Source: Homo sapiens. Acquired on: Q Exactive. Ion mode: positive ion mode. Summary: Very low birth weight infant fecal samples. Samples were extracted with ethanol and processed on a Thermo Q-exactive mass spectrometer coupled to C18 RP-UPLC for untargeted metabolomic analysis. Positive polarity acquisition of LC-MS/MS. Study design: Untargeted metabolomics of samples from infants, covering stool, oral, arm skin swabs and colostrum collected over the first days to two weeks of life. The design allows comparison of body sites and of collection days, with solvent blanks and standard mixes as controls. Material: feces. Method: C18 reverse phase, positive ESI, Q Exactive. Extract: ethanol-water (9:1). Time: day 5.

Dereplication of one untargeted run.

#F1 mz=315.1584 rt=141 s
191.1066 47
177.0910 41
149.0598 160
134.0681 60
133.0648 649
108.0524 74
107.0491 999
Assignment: [M+H]+ of C19H22O4. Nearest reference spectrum Platyphyllonol, O=C(CCc1ccc(O)cc1)CC(O)CCc1ccc(O)cc1; the fit is partial, so an isomer is as likely. (Phenylpropanoids and polyketides / Diarylheptanoids).
Assigned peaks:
- 107.0491 = C7H7O+
- 133.0648 = C9H9O+

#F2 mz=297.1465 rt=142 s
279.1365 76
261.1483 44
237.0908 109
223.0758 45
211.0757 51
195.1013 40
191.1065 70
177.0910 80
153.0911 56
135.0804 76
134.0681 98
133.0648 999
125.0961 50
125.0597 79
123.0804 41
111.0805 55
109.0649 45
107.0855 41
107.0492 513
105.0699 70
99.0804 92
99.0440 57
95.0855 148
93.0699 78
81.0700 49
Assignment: The ion is C19H21O3+. Another ion of the same compound would help confirm this. (p = 0.96).
Assigned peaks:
- 81.0700 = C6H9+
- 93.0699 = C7H9+
- 95.0855 = C7H11+
- 99.0440 = C5H7O2+
- 99.0804 = C6H11O+
- 105.0699 = C8H9+
- 107.0492 = C7H7O+
- 107.0855 = C8H11+
- 109.0649 = C7H9O+
- 111.0805 = C7H11O+
- 123.0804 = C8H11O+
- 125.0597 = C7H9O2+
- 125.0961 = C8H13O+
- 133.0648 = C9H9O+
- 135.0804 = C9H11O+
- 153.0911 = C9H13O2+
- 177.0910 = C11H13O2+
- 191.1065 = C12H15O2+
- 195.1013 = C11H15O3+
- 211.0757 = C14H11O2+
- 223.0758 = C15H11O2+
- 237.0908 = C16H13O2+
- 279.1365 = C19H19O2+

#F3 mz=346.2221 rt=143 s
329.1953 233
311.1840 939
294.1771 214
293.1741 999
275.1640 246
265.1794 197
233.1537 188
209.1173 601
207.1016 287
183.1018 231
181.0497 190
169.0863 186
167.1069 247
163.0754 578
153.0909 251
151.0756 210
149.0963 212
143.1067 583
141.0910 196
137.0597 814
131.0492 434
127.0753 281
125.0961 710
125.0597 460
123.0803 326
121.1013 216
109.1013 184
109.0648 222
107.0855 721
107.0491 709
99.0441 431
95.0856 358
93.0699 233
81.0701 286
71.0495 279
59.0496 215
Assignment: Likely formula C17H28O6 ([M+NH4]+, ion C17H32NO6+). (p = 0.95).
Assigned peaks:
- 59.0496 = C3H7O+
- 71.0495 = C4H7O+
- 81.0701 = C6H9+
- 93.0699 = C7H9+
- 95.0856 = C7H11+
- 99.0441 = C5H7O2+
- 107.0491 = C7H7O+
- 107.0855 = C8H11+
- 109.0648 = C7H9O+
- 109.1013 = C8H13+
- 121.1013 = C9H13+
- 123.0803 = C8H11O+
- 125.0597 = C7H9O2+
- 125.0961 = C8H13O+
- 127.0753 = C7H11O2+
- 131.0492 = C9H7O+
- 137.0597 = C8H9O2+
- 141.0910 = C8H13O2+
- 143.1067 = C8H15O2+
- 149.0963 = C10H13O+
- 151.0756 = C9H11O2+
- 153.0909 = C9H13O2+
- 163.0754 = C10H11O2+
- 167.1069 = C10H15O2+
- 169.0863 = C9H13O3+
- 181.0497 = C9H9O4+
- 183.1018 = C10H15O3+
- 233.1537 = C15H21O2+
- 265.1794 = C16H25O3+
- 275.1640 = C17H23O3+
- 293.1741 = C17H25O4+
- 311.1840 = C17H27O5+
- 329.1953 = C17H29O6+

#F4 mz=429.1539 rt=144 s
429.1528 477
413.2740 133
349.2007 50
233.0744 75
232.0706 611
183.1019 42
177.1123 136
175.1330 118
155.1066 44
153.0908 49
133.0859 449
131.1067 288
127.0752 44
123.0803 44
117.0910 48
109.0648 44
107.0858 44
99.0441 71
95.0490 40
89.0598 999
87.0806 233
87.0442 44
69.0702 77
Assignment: Likely formula C21H26O8 ([M+Na]+, ion C21H26NaO8+). (p = 0.91).
Assigned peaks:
- 69.0702 = C5H9+
- 87.0442 = C4H7O2+
- 87.0806 = C5H11O+
- 89.0598 = C4H9O2+
- 95.0490 = C6H7O+
- 99.0441 = C5H7O2+
- 107.0858 = C8H11+
- 109.0648 = C7H9O+
- 117.0910 = C6H13O2+
- 123.0803 = C8H11O+
- 127.0752 = C7H11O2+
- 131.1067 = C7H15O2+
- 133.0859 = C6H13O3+
- 153.0908 = C9H13O2+
- 155.1066 = C9H15O2+
- 175.1330 = C9H19O3+
- 177.1123 = C8H17O4+
- 183.1019 = C10H15O3+
- 232.0706 = C11H13NaO4+•
- 429.1528 = C21H26NaO8+ precursor
Structure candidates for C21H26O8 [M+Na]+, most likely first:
- COc1cc(C(O)C(CO)Oc2c(OC)cc(C=CCO)cc2OC)ccc1O, p=0.38
- not listed, p=0.62

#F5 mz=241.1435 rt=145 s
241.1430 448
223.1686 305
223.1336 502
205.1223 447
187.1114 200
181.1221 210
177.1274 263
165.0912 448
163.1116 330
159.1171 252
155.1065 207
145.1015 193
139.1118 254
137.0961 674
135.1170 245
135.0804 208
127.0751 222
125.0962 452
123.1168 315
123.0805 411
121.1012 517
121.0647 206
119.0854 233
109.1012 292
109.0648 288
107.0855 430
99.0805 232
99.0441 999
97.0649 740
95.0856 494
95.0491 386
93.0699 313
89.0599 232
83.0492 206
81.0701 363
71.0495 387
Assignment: Likely formula C13H20O4 ([M+H]+, ion C13H21O4+). (p = 0.72).
Assigned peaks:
- 71.0495 = C4H7O+
- 81.0701 = C6H9+
- 83.0492 = C5H7O+
- 89.0599 = C4H9O2+
- 93.0699 = C7H9+
- 95.0491 = C6H7O+
- 95.0856 = C7H11+
- 97.0649 = C6H9O+
- 99.0441 = C5H7O2+
- 99.0805 = C6H11O+
- 107.0855 = C8H11+
- 109.0648 = C7H9O+
- 109.1012 = C8H13+
- 119.0854 = C9H11+
- 121.0647 = C8H9O+
- 121.1012 = C9H13+
- 123.0805 = C8H11O+
- 123.1168 = C9H15+
- 125.0962 = C8H13O+
- 127.0751 = C7H11O2+
- 135.0804 = C9H11O+
- 135.1170 = C10H15+
- 137.0961 = C9H13O+
- 139.1118 = C9H15O+
- 145.1015 = C11H13+
- 155.1065 = C9H15O2+
- 159.1171 = C12H15+
- 163.1116 = C11H15O+
- 165.0912 = C10H13O2+
- 177.1274 = C12H17O+
- 181.1221 = C11H17O2+
- 187.1114 = C13H15O+
- 205.1223 = C13H17O2+
- 223.1336 = C13H19O3+
- 241.1430 = C13H21O4+ precursor
